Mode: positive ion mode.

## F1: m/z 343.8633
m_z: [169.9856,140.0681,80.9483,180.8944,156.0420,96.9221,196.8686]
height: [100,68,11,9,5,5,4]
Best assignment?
Not annotated. Retention 41 s.

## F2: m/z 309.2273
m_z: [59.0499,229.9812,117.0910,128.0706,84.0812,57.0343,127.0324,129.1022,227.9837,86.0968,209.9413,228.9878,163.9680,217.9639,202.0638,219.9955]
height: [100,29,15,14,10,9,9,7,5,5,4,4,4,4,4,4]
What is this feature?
C15H33O6+; most likely C15H32O6 as [M+H]+. No structure assigned. Likely class: Organooxygen compounds. Retention 63 s.
Annotated peaks: 57.0343 C3H5O+ | 59.0499 C3H7O+ | 117.0910 C6H13O2+

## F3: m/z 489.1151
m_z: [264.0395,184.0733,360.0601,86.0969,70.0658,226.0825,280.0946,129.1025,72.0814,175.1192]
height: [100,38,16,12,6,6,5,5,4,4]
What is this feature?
[M+H]+ of Citicoline (C14H26N4O11P2); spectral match. C[N+](C)(C)CCOP(=O)([O-])OP(=O)(O)OCC1OC(n2ccc(N)nc2=O)C(O)C1O. (Pyrimidine nucleotides). Retention 73 s.
Annotated peaks: 86.0969 C5H12N+ | 184.0733 C5H15NO4P+ phosphocholine head group | 226.0825 C9H12N3O4+ (*CC1OC(n2ccc(N)nc2=O)C(O)C1O) | 280.0946 C10H19NO6P+ | 360.0601 C12H15N3O8P+

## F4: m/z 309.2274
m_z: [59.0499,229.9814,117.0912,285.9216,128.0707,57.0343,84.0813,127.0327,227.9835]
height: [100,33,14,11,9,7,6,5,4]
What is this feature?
C15H33O6+; most likely C15H32O6 as [M+H]+. No structure assigned. Likely class: Organooxygen compounds. Retention 74 s.
Annotated peaks: 57.0343 C3H5O+ | 59.0499 C3H7O+ | 117.0912 C6H13O2+

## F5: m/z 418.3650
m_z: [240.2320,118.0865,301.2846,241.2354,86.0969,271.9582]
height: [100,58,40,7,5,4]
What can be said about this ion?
Unassigned. Retention 54 s.

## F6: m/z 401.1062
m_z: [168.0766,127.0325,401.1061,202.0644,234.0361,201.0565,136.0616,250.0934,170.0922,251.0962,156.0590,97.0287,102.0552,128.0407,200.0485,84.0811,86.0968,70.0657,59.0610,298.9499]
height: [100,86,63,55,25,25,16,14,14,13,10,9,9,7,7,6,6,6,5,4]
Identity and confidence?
C14H21N6O4S2+; most likely C14H20N6O4S2 as [M+H]+. No structure assigned. Retention 69 s.
Structure candidates for C14H20N6O4S2 [M+H]+, most likely first: ovothiol A disulfide, Cn1cnc(SSc2ncn(C)c2CC(N)C(=O)O)c1CC(N)C(=O)O (0.44) | Cn1cnc(CC(N)C(=O)O)c1SSc1c(CC(N)C(=O)O)ncn1C (0.14) | something else (0.42)
Annotated peaks: 59.0610 C2H7N2+ | 70.0657 C4H8N+ | 84.0811 C5H10N+ | 86.0968 C5H12N+ | 97.0287 C5H5O2+ | 102.0552 C4H8NO2+ | 127.0325 C5H7N2S+ | 156.0590 C6H10N3S+ | 168.0766 C7H10N3O2+ | 170.0922 C7H12N3O2+ | 200.0485 C7H10N3O2S+ | 202.0644 C7H12N3O2S+ | 251.0962 C11H15N4OS+ | 401.1061 C14H21N6O4S2+ precursor

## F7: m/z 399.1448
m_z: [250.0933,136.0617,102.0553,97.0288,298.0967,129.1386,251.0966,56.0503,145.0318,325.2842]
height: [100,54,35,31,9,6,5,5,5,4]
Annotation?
C15H22N6O5S, seen as [M+H]+. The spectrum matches S-adenosyl-L-methionine, C[S+](CCC(N)C(=O)[O-])CC1OC(n2cnc3c(N)ncnc32)C(O)C1O (MSI level 2). Retention 61 s.
Annotated peaks: 56.0503 C3H6N+ | 97.0288 C5H5O2+ | 102.0553 C4H8NO2+ | 145.0318 C6H9O2S+ | 250.0933 C10H12N5O3+ (*CC1OC(n2cnc3c(N)ncnc32)C(O)C1O) | 298.0967 C11H16N5O3S+

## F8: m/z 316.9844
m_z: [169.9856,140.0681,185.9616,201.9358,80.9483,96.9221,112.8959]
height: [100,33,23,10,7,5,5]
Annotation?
Unknown. Retention 44 s.

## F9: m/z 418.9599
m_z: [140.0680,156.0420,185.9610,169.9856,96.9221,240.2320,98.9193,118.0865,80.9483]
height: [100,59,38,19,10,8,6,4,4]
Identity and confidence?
Unknown. Retention 40 s.

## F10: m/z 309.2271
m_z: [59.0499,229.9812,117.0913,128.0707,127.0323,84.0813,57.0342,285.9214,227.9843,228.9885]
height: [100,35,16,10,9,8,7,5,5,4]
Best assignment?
C15H33O6+; most likely C15H32O6 as [M+H]+. No structure assigned. Likely class: Organooxygen compounds. Retention 68 s.
Annotated peaks: 57.0342 C3H5O+ | 59.0499 C3H7O+ | 117.0913 C6H13O2+

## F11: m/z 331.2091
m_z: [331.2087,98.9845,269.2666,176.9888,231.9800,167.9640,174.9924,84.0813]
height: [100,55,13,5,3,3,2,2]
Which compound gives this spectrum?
C15H32NaO6+; most likely C15H32O6 as [M+Na]+. No structure assigned. Likely class: Organooxygen compounds. Another ion of the same compound would help confirm this. Retention 61 s.

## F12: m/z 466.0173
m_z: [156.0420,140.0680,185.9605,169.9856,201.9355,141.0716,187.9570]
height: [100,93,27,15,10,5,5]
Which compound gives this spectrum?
Unknown. Retention 45 s.

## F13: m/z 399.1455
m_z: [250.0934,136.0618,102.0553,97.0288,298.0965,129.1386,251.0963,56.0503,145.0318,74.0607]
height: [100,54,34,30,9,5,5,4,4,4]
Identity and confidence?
[M+H]+, C15H22N6O5S, C[S+](CCC(N)C(=O)[O-])CC1OC(n2cnc3c(N)ncnc32)C(O)C1O, S-adenosyl-L-methionine [level 2]. Belongs to Nucleosides, nucleotides, and analogues / 5-deoxyribonucleosides. Retention 55 s.
Annotated peaks: 56.0503 C3H6N+ | 74.0607 C3H8NO+ | 97.0288 C5H5O2+ | 102.0553 C4H8NO2+ | 145.0318 C6H9O2S+ | 250.0934 C10H12N5O3+ (*CC1OC(n2cnc3c(N)ncnc32)C(O)C1O)

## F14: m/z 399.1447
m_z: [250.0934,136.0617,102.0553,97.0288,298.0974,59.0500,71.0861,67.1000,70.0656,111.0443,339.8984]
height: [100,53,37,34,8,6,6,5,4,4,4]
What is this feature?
[M+H]+ of S-adenosyl-L-methionine (C15H22N6O5S); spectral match. C[S+](CCC(N)C(=O)[O-])CC1OC(n2cnc3c(N)ncnc32)C(O)C1O. Retention 75 s.
Annotated peaks: 71.0861 C5H11+ | 97.0288 C5H5O2+ | 102.0553 C4H8NO2+ | 111.0443 C6H7O2+ | 250.0934 C10H12N5O3+ (*CC1OC(n2cnc3c(N)ncnc32)C(O)C1O) | 298.0974 C11H16N5O3S+

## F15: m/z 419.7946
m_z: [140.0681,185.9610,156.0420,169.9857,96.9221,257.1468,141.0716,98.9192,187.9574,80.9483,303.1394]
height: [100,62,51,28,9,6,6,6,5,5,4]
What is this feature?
No confident match or formula. Retention 41 s.

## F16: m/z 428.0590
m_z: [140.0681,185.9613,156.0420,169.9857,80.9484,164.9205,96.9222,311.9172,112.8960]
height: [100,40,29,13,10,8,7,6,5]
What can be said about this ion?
No confident match or formula. Retention 42 s.

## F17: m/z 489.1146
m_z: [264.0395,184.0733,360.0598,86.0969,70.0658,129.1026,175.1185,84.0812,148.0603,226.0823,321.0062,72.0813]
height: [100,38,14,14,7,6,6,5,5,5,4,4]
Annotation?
Tentative: Citicoline (C14H26N4O11P2, [M+H]+), C[N+](C)(C)CCOP(=O)([O-])OP(=O)(O)OCC1OC(n2ccc(N)nc2=O)C(O)C1O, or a close isomer. Class: Nucleosides, nucleotides, and analogues > Pyrimidine nucleotides. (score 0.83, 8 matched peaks). Retention 67 s.
Annotated peaks: 86.0969 C5H12N+ | 184.0733 C5H15NO4P+ | 226.0823 C9H12N3O4+ | 360.0598 C12H15N3O8P+

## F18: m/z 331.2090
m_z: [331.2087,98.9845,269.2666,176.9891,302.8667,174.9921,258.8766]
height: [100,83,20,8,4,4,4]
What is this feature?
C15H32NaO6+; most likely C15H32O6 as [M+Na]+. No structure assigned. Likely class: Organooxygen compounds. Another ion of the same compound would help confirm this. Retention 74 s.

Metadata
Species: Bathymodiolus gladius
Acquired on: Q Exactive
Preparation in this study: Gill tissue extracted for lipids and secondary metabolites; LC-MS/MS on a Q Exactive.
Sample: material: gill tissue
Data set: Bathymodiolus comp
